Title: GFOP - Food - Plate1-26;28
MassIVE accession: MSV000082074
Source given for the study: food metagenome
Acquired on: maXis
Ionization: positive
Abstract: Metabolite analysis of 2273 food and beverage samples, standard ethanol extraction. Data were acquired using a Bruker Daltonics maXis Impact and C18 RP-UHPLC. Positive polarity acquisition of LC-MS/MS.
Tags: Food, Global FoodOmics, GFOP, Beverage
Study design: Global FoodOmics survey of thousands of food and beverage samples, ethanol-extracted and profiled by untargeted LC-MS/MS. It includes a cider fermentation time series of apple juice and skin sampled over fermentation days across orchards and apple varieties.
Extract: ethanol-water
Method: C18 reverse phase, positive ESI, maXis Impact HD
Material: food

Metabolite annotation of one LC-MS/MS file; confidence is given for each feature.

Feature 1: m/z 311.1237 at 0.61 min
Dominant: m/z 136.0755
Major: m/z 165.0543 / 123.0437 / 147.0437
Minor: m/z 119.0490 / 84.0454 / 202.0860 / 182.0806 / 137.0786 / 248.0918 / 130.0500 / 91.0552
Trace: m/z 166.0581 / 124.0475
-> Glutamyltyrosine, C14H18N2O6, [M+H]+, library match (level 2). SMILES NC(CCC(O)=NC(Cc1ccc(O)cc1)C(=O)O)C(=O)O. Belongs to Carboxylic acids and derivatives.
Peak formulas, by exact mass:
248.0918: C13H14NO4+ (CH5NO2 lost)
202.0860: C12H12NO2+ (C2H7NO4 lost)
182.0806: C9H12NO3+ (C5H7NO3 lost)
165.0543: C9H9O3+ (C5H10N2O3 lost)
147.0437: C9H7O2+ (C5H12N2O4 lost)
136.0755: C8H10NO+ tyrosine immonium
130.0500: C5H8NO3+ (C9H11NO3 lost)
123.0437: C7H7O2+ (C7H12N2O4 lost)
119.0490: C8H7O+ (C6H12N2O5 lost)

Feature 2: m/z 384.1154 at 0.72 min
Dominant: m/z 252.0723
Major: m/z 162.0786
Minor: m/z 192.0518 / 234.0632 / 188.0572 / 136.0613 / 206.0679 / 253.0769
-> C14H17N5O8, seen as [M+H]+. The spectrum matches S-N6-succinyladenosine, OCC1OC(n2cnc3c(NC(CC(=O)O)C(=O)O)ncnc32)C(O)C1O (MSI level 2). Compound class: Nucleosides, nucleotides, and analogues / Purine nucleosides.
Peak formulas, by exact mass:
252.0723: C9H10N5O4+ (C5H8O4 lost)
234.0632: C11H10N2O4+•
206.0679: C8H8N5O2+ (C6H10O6 lost)
192.0518: C7H6N5O2+ (C7H12O6 lost)
188.0572: C8H6N5O+ (C6H12O7 lost)
162.0786: C9H10N2O+•
136.0613: C5H6N5+ protonated adenine

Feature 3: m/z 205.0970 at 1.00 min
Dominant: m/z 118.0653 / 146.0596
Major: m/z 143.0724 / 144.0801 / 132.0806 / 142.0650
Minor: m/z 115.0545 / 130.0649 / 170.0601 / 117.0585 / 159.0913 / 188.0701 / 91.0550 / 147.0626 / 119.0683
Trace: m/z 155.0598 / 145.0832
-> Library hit: Tryptophan; C11H12N2O2; [M+H]+; NC(Cc1c[nH]c2ccccc12)C(=O)O.
Peak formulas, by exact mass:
188.0701: C11H10NO2+ (NH3 lost)
170.0601: C11H8NO+ (H2O + NH3 lost)
159.0913: C10H11N2+ tryptophan immonium
146.0596: C9H8NO+ (C2H5NO lost)
144.0801: C10H10N+ (CH3NO2 lost)
143.0724: C10H9N+•
142.0650: C10H8N+ (CH5NO2 lost)
132.0806: C9H10N+ (C2H3NO2 lost)
130.0649: C9H8N+ indolylmethyl (quinolinium)
118.0653: C8H8N+ (C3H5NO2 lost)
115.0545: C9H7+ (C2H6N2O2 lost)
91.0550: C7H7+ (C4H6N2O2 lost)

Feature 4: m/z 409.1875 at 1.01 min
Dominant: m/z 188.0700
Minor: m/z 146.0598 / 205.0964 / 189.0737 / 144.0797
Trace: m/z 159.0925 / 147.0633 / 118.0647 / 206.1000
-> Ion formula C22H25N4O4+; adduct and structure open. Likely class: Indoles and derivatives.
Peak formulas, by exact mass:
205.0964: C11H13N2O2+
188.0700: C11H10NO2+
159.0925: C10H11N2+
146.0598: C9H8NO+
144.0797: C10H10N+
Ranked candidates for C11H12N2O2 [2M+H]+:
Tryptophan, NC(Cc1c[nH]c2ccccc12)C(=O)O 0.30
not listed 0.70

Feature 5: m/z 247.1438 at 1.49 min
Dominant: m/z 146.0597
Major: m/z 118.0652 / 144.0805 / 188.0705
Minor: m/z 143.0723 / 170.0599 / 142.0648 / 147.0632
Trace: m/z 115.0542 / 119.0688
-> Ion formula C14H19N2O2+; adduct and structure open. Likely class: Carboxylic acids and derivatives.
Peak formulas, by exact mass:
188.0705: C11H10NO2+ (C3H9N lost)
170.0599: C11H8NO+ (C3H11NO lost)
146.0597: C9H8NO+ (C5H11NO lost)
144.0805: C10H10N+ (C4H9NO2 lost)
143.0723: C10H9N+•
142.0648: C10H8N+ (C4H11NO2 lost)
118.0652: C8H8N+ (C6H11NO2 lost)

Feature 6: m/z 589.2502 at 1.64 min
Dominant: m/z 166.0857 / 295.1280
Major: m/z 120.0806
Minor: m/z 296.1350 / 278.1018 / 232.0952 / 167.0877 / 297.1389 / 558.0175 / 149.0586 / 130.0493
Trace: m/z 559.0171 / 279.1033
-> Ion formula C28H37N4O10+; adduct and structure open. Likely class: Carboxylic acids and derivatives.
Peak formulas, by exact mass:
296.1350: C14H20N2O5+•
295.1280: C14H19N2O5+
278.1018: C14H16NO5+
232.0952: C11H12N4O2+•
166.0857: C9H12NO2+
149.0586: C9H9O2+
130.0493: C5H8NO3+
120.0806: C8H10N+

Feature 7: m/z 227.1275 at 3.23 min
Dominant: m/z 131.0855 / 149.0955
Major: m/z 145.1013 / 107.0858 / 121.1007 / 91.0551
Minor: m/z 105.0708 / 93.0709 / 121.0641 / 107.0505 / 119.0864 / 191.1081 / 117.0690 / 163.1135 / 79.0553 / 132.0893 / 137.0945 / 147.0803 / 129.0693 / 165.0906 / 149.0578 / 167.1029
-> Level 2: 12-hydroxyjasmonic acid | C12H18O4 | [M+H]+ | O=C(O)CC1CCC(=O)C1CC=CCCO. Belongs to Lipids and lipid-like molecules > Fatty Acyls.
Peak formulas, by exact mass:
165.0906: C10H13O2+ (C2H6O2 lost)
149.0955: C10H13O+ (C2H6O3 lost)
147.0803: C10H11O+ (C2H8O3 lost)
145.1013: C11H13+ (CH6O4 lost)
131.0855: C10H11+ (C2H8O4 lost)
129.0693: C10H9+ (C2H10O4 lost)
121.1007: C9H13+ (C3H6O4 lost)
121.0641: C8H9O+ (C4H10O3 lost)
117.0690: C9H9+ (C3H10O4 lost)
107.0858: C8H11+ (C4H8O4 lost)

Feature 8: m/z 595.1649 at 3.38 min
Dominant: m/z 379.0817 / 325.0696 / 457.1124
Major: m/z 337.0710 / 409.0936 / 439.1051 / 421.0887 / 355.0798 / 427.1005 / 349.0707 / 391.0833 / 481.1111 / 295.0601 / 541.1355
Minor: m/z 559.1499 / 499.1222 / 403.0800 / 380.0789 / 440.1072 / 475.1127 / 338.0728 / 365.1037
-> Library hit: Vicenin 2; C27H30O15; [M+H]+; C1(O)C(c2c(O)c(C3OC(CO)C(O)C(O)C3O)c3oc(-c4ccc(O)cc4)cc(=O)c3c2O)OC(CO)C(O)C1O. The isomer 5,7-dihydroxy-3-(4-hydroxyphenyl)-6,8-bis[3,4,5-trihydroxy-6-(hydroxymethyl)oxan-2-yl]chromen-4-one (O=c1c(-c2ccc(O)cc2)coc2c(C3OC(CO)C(O)C(O)C3O)c(O)c(C3OC(CO)C(O)C(O)C3O)c(O)c12) fits about as well.
Peak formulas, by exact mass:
541.1355: C27H25O12+ (3 H2O lost)
499.1222: C25H23O11+ (C2H8O4 lost)
481.1111: C25H21O10+ (C2H10O5 lost)
457.1124: C23H21O10+ (C4H10O5 lost)
427.1005: C22H19O9+ (C5H12O6 lost)
355.0798: C19H15O7+
337.0710: C19H13O6+
325.0696: C18H13O6+
295.0601: C17H11O5+

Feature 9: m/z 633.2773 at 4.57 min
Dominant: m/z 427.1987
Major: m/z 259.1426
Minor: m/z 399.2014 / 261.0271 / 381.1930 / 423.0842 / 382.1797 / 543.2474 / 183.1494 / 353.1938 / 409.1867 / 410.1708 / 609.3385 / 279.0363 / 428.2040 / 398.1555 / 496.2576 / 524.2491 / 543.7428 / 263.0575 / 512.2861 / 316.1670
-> Unknown.

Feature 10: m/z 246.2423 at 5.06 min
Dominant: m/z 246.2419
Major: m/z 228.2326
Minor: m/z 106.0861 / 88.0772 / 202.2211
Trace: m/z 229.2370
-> Ion formula C14H32NO2+; adduct and structure open. Likely class: Fatty Acyls.
Peak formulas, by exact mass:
246.2419: precursor
228.2326: C14H30NO+ (H2O lost)

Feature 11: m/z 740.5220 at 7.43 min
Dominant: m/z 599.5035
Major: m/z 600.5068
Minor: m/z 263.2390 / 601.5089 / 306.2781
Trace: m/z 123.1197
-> Fragments are those of a phosphatidylethanolamine. Mass fits PE 36:4, C41H74NO8P, as [M+H]+.
Peak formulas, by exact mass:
599.5035: C39H67O4+ (C2H8NO4P lost)
306.2781: C20H36NO+

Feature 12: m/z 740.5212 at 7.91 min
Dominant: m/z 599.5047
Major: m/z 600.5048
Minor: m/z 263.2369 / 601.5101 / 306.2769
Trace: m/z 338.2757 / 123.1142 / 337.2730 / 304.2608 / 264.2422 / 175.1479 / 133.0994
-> Fragments are those of a phosphatidylethanolamine. Mass fits PE 36:4, C41H74NO8P, as [M+H]+.
Peak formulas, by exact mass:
599.5047: C39H67O4+ (C2H8NO4P lost)
337.2730: C21H37O3+
263.2369: C18H31O+

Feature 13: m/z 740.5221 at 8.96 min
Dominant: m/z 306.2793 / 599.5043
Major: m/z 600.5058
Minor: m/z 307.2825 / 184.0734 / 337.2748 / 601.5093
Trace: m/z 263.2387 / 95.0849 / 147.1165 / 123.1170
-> Ion formula C41H75NO8P+; adduct and structure open. Likely class: Glycerophospholipids.
Peak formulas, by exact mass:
599.5043: C39H67O4+ (C2H8NO4P lost)
337.2748: C21H37O3+
306.2793: C20H36NO+
184.0734: C5H15NO4P+

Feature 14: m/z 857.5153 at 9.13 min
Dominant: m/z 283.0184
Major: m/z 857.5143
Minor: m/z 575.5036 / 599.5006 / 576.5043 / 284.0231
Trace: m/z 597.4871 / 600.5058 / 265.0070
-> Ion C43H79NaO13P+, likely [M+Na]+ of C43H79O13P; structure open. Likely class: Glycerophospholipids.
Peak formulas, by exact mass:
857.5143: precursor
575.5036: C37H67O4+
283.0184: C6H13NaO9P+

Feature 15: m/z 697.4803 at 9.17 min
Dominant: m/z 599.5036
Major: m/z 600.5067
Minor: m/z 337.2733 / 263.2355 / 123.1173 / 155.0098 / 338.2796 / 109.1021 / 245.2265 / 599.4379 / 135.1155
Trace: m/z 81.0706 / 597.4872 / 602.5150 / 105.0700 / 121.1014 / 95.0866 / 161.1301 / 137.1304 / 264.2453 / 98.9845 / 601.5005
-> Ion C39H70O8P+, likely [M+H]+ of C39H69O8P; structure open.
Peak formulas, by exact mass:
599.5036: C39H67O4+ (H3PO4 lost)
597.4872: C39H65O4+ (H5O4P lost)
337.2733: C21H37O3+
263.2355: C18H31O+
245.2265: C18H29+
155.0098: C3H8O5P+
123.1173: C9H15+
121.1014: C9H13+
105.0700: C8H9+
81.0706: C6H9+

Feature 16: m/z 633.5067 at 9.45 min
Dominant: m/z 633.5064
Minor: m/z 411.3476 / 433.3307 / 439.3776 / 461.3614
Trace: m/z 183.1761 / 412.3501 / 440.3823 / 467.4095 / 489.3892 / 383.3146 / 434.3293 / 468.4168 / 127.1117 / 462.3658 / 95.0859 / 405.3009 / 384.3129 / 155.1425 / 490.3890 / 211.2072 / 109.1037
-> Ion C37H70NaO6+, likely [M+Na]+ of C37H70O6; structure open. Likely class: Glycerolipids.
Peak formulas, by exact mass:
633.5064: precursor
489.3892: C29H54NaO4+ (C8H16O2 lost)
467.4095: C29H55O4+ (C8H15NaO2 lost)
461.3614: C27H50NaO4+ (C10H20O2 lost)
439.3776: C27H51O4+ (C10H19NaO2 lost)
411.3476: C25H47O4+
383.3146: C23H43O4+
155.1425: C10H19O+
127.1117: C8H15O+
95.0859: C7H11+

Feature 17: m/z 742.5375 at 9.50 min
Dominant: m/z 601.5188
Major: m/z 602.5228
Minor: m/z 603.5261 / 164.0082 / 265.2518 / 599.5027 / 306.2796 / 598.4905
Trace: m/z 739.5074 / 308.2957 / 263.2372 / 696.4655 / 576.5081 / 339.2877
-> phosphatidylethanolamine; PE 36:3; C41H76NO8P; [M+H]+.
Peak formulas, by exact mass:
601.5188: C39H69O4+ (C2H8NO4P lost)
599.5027: C39H67O4+ (C2H10NO4P lost)
308.2957: C20H38NO+
306.2796: C20H36NO+
265.2518: C18H33O+
263.2372: C18H31O+

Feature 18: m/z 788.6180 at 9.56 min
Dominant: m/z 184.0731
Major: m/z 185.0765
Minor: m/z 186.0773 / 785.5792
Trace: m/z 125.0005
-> PC 36:1, C44H86NO8P, [M+H]+; phosphatidylcholine by its class-specific fragments. Only the total of carbons and double bonds is known.
Peak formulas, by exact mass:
184.0731: C5H15NO4P+

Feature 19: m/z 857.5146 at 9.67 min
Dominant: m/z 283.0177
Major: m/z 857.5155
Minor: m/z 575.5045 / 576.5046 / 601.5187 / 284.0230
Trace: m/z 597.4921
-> Ion C43H79NaO13P+, likely [M+Na]+ of C43H79O13P; structure open.
Peak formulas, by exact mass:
857.5155: precursor
575.5045: C37H67O4+
283.0177: C6H13NaO9P+

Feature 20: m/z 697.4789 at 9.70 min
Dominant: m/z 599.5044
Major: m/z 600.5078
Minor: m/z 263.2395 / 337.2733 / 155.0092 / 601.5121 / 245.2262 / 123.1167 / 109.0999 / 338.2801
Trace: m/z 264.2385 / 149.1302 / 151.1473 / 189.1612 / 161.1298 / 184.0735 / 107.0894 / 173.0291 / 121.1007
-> Ion C39H70O8P+, likely [M+H]+ of C39H69O8P; structure open. Likely class: Glycerophospholipids.
Peak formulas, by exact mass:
599.5044: C39H67O4+ (H3PO4 lost)
337.2733: C21H37O3+
245.2262: C18H29+
151.1473: C11H19+
123.1167: C9H15+
